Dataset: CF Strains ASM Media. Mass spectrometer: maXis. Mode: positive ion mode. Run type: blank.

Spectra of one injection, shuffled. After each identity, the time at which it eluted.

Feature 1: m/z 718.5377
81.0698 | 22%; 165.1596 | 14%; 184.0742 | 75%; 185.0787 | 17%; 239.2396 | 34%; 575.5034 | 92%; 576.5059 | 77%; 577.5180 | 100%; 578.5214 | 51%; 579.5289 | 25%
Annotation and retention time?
Ion formula C39H77NO8P+; adduct and structure open. It comes off at 8.16 min.
Peak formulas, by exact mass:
- 577.5180: C37H69O4+
- 575.5034: C37H67O4+
- 81.0698: C6H9+

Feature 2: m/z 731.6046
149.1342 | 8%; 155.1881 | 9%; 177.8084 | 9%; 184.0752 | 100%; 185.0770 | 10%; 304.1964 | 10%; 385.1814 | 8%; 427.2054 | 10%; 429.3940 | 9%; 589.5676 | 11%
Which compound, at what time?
sphingomyelin; SM 36:1;O2; C41H83N2O6P; [M+H]+. It comes off at 7.58 min.
Peak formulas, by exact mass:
- 184.0752: C12H10NO+

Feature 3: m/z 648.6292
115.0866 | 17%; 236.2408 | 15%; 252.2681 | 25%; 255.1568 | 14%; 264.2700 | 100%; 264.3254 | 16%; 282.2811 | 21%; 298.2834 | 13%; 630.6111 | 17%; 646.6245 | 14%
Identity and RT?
[M+H]+ of Cer 18:1;O2/24:1, C42H81NO3 (rule-based lipid annotation). It comes off at 12.81 min.
Peak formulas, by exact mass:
- 282.2811: C18H36NO+
- 264.2700: C18H34N+
- 252.2681: C17H34N+

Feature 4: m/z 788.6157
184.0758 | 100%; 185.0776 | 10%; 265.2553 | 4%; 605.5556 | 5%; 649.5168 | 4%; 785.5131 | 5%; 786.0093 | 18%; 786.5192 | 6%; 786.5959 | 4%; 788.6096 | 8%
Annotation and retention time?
C44H87NO8P+; most likely C44H86NO8P as [M+H]+. No structure assigned. Likely class: Glycerophospholipids. It comes off at 10.45 min.
Peak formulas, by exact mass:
- 788.6096: C44H87NO8P+ (precursor)
- 184.0758: C12H10NO+

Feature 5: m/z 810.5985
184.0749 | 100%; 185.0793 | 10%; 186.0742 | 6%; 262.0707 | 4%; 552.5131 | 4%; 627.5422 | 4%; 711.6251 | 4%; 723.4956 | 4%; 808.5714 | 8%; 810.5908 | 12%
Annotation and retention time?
Level 3: PC 38:4 | C46H84NO8P | [M+H]+. It comes off at 8.58 min.
Peak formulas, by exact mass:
- 723.4956: C41H72O8P+ (C5H13N lost)

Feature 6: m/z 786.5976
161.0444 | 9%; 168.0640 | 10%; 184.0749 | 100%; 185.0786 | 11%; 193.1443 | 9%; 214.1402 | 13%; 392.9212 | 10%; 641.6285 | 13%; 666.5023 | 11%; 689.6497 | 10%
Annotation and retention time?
Level 3: PC 36:2 | C44H84NO8P | [M+H]+. It comes off at 7.25 min.
Peak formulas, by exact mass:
- 666.5023: C35H73NO8P+
- 193.1443: C9H21O4+
- 161.0444: C6H9O5+

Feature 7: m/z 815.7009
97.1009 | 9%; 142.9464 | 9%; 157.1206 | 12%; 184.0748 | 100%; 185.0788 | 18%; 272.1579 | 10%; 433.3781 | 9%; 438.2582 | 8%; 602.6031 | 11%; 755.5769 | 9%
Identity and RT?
Lipid: SM 42:1;O2 (C47H95N2O6P, [M+H]+). It comes off at 6.77 min.
Peak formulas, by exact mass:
- 97.1009: C7H13+

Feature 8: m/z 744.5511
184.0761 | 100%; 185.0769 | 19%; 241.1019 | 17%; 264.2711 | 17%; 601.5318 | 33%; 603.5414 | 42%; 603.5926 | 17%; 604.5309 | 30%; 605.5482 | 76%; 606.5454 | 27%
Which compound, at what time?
PE 36:2, C41H78NO8P, [M+H]+; phosphatidylethanolamine by its class-specific fragments. Only the total of carbons and double bonds is known. It comes off at 8.19 min.
Peak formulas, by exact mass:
- 606.5454: C38H72NO4+
- 605.5482: C39H73O4+
- 604.5309: C38H70NO4+
- 601.5318: C36H74O4P+
- 241.1019: C19H13+

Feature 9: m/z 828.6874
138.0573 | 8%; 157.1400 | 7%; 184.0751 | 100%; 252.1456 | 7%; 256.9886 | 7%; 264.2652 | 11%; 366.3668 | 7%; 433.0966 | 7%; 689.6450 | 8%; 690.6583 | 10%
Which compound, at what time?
Lipid: PC O-40:2 (C48H94NO7P, [M+H]+). It comes off at 7.94 min.
Peak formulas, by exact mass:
- 690.6583: C41H89NO4P+
- 689.6450: C45H85O4+
- 184.0751: C12H10NO+
